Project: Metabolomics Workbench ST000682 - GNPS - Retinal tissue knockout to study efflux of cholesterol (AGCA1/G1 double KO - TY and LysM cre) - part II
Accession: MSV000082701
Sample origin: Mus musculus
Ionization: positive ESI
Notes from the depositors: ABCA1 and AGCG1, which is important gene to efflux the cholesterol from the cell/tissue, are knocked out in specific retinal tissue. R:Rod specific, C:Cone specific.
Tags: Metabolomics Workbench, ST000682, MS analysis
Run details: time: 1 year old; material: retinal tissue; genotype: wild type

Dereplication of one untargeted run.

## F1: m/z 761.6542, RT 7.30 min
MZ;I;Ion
184.0735;999;C5H15NO4P+
185.0764;126;
579.5340;55;
601.5189;85;
621.3060;108;
658.5391;79;
699.4953;69;
742.5386;810;
What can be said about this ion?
SM 38:0;O2, C43H89N2O6P, [M+H]+; sphingomyelin by its class-specific fragments.

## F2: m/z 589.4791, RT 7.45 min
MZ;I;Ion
285.2377;48;
311.2601;420;C19H35O3+
313.2743;631;C19H37O3+
339.2878;58;
549.4882;999;
567.5059;74;
584.5245;198;
589.4836;991;precursor
Best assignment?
Ion formula probably C35H66NaO5+.

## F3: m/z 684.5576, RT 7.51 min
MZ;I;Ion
311.2349;48;C22H31O+
339.2905;365;C21H39O3+
385.2748;52;C25H37O3+
391.2872;49;C24H39O4+
413.2663;267;C26H37O4+
449.3347;104;
649.5219;71;C43H69O4+
667.5273;81;C43H71O5+
675.5688;999;
684.5618;461;precursor
Which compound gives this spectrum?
Lipid: DG 18:1_22:6 (C43H70O5, [M+NH4]+).

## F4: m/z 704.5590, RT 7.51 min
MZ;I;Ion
307.2999;27;C21H39O+
313.2747;532;C19H37O3+
339.2914;43;C21H39O3+
392.2935;312;C20H43NO4P+
436.2820;41;C21H43NO6P+
563.5416;166;C37H71O3+
675.5695;90;
684.5593;62;
686.5496;22;C39H77NO6P+
704.5598;999;precursor
Which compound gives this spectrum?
The ion is C39H79NO7P+. (p = 1.00)

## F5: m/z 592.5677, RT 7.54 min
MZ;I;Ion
250.2518;47;C17H32N+
262.2538;509;C18H32N+
279.1594;42;
280.2643;69;C18H34NO+
556.5416;83;C38H70NO+
574.5558;999;C38H72NO2+
592.5646;199;precursor
Annotation?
The ion is C38H74NO3+. (p = 1.00)

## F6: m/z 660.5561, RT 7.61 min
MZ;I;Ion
203.1800;89;C15H23+
269.2273;127;C20H29+
287.2379;259;C20H31O+
339.2905;999;C21H39O3+
361.2714;263;C23H37O3+
625.5180;274;C41H69O4+
643.5284;419;C41H71O5+
660.5598;850;precursor
What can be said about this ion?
diacylglycerol; DG 18:1_20:4; C41H70O5; [M+NH4]+.

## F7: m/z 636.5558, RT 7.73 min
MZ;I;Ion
149.0239;32;C8H5O3+
271.2406;92;C20H31+
289.2525;218;C20H33O+
301.1407;37;
313.2738;767;C19H37O3+
363.2906;667;C23H39O3+
391.2841;98;
413.2671;487;
478.3866;197;C29H52NO4+
601.5201;790;C39H69O4+
619.5294;502;C39H71O5+
636.5561;999;precursor
What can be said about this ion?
The ion is C39H74NO5+. (p = 1.00)

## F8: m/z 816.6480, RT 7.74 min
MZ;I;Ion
184.0732;143;C5H15NO4P+
609.5705;33;
641.5131;56;C34H74O8P+
721.5098;57;
750.5641;115;
814.0522;9;
816.6472;999;precursor
Which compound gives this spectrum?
phosphatidylcholine; PC 38:1; C46H90NO8P; [M+H]+.

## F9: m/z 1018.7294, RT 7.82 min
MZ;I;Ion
124.9996;11;C2H6O4P+
184.0726;194;C5H15NO4P+
184.9614;9;
708.4958;16;
835.6547;10;
918.6979;13;
1015.4776;94;
1018.7249;999;precursor
Which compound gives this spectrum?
[M+H]+ of PC 54:12, C62H100NO8P. (p = 0.91)

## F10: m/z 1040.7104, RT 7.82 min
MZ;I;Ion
184.0731;10;
835.6605;12;
857.6410;155;
981.6343;238;C59H91NaO8P+
1018.7278;84;
1037.3827;22;
1040.7067;999;precursor
What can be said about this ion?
C62H100NNaO8P+; most likely C62H100NO8P as [M+Na]+. No structure assigned. (p = 0.95)

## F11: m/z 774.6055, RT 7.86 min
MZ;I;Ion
313.2743;145;C19H37O3+
315.2696;42;C22H35O+
389.3032;119;C25H41O3+
591.4940;810;
627.5260;74;
633.5791;999;C41H77O4+
645.5397;164;C41H74O3P+
662.5706;315;C41H76NO5+
690.4844;108;
774.6013;980;precursor
Annotation?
C43H85NO8P+; most likely C43H84NO8P as [M+H]+. No structure assigned. (p = 0.92)

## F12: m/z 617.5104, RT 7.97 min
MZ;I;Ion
313.2750;53;C19H37O3+
339.2886;73;
576.5746;55;
577.5189;293;
612.5583;68;
617.5131;999;precursor
What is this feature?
Ion formula probably C37H70NaO5+.

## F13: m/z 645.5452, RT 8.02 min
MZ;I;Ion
189.1635;12;C14H21+
203.1797;29;C15H23+
259.2429;15;C19H31+
269.2271;65;C20H29+
287.2374;174;C20H31O+
341.3057;290;C21H41O3+
361.2739;56;C23H37O3+
546.5449;17;
627.5319;74;C41H71O4+
645.5443;999;precursor
What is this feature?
The ion is C41H73O5+. (p = 0.99)

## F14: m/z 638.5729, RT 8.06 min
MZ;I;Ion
301.1415;738;
311.2943;48;C20H39O2+
313.2746;58;C19H37O3+
337.2745;246;C21H37O3+
339.2898;248;C21H39O3+
341.3056;263;C21H41O3+
365.3045;47;C23H41O3+
540.5341;565;C34H70NO3+
579.2973;88;
579.5361;91;C37H71O4+
603.5331;999;C39H71O4+
621.5484;57;C39H73O5+
638.5716;526;precursor
What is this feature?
The ion is C39H76NO5+. (p = 1.00)

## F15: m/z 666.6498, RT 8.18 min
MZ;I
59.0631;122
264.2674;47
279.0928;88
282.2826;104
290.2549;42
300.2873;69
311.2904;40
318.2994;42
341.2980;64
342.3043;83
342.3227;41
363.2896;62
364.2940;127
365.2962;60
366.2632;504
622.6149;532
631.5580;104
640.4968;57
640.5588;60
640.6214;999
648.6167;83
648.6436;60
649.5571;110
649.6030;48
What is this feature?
No confident match or formula.

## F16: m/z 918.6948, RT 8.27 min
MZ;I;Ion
184.0727;185;C5H15NO4P+
289.2515;15;C20H33O+
341.3055;86;C21H41O3+
363.2888;36;C23H39O3+
579.5356;363;C37H71O4+
608.3938;18;
629.5578;98;
647.5558;27;C41H76O3P+
647.5826;17;
651.5354;334;
664.4572;37;
664.5877;98;C41H78NO5+
694.5430;72;
695.5041;16;C40H72O7P+
836.5457;226;
836.6128;113;C48H87NO8P+
918.7014;999;precursor
What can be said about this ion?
PC 46:6, C54H96NO8P, [M+H]+; phosphatidylcholine by its class-specific fragments.

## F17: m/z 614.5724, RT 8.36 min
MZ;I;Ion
313.2748;196;C19H37O3+
327.2904;48;C20H39O3+
341.3062;200;C21H41O3+
579.5354;999;C37H71O4+
614.5734;174;precursor
What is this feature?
Lipid: DG 16:0_18:0 (C37H72O5, [M+NH4]+).

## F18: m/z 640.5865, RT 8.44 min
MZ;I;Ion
264.2679;416;C18H34N+
282.2796;68;C18H36NO+
339.2904;397;C21H39O3+
341.3057;414;C21H41O3+
586.5919;72;
604.6043;822;
605.5518;999;C39H73O4+
622.6203;138;
623.5616;71;C39H75O5+
630.6204;451;
640.5901;465;precursor
Annotation?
The ion is C39H78NO5+. Class: Glycerolipids. (p = 1.00)

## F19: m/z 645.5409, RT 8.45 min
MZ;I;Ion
264.2733;11;
339.2918;48;C21H39O3+
341.3069;47;C21H41O3+
604.6029;95;
605.5491;261;
622.6145;17;
623.5701;14;
630.6216;56;
640.5873;62;
645.5499;999;precursor
What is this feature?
C39H74NaO5+; most likely C39H74O5 as [M+Na]+. No structure assigned. (p = 0.98)

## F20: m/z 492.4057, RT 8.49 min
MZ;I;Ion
102.1278;445;C6H16N+
366.2634;143;C21H36NO4+
478.3872;999;C29H52NO4+
492.4051;206;precursor
What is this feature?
The ion is C30H54NO4+. (p = 0.96)

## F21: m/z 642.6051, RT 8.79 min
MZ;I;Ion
341.3056;274;C21H41O3+
607.5663;999;C39H75O4+
642.6044;152;precursor
Best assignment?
[M+NH4]+ of DG 18:0_18:0, C39H76O5 (rule-based lipid annotation).

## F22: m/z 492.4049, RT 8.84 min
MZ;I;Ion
102.1280;932;C6H16N+
279.0950;44;
341.3020;47;
341.3222;45;C25H41+
352.3636;137;
366.2645;329;C21H36NO4+
464.3793;109;
478.3912;999;C29H52NO4+
492.4093;162;precursor
Which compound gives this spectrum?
The ion is C30H54NO4+. (p = 0.96)
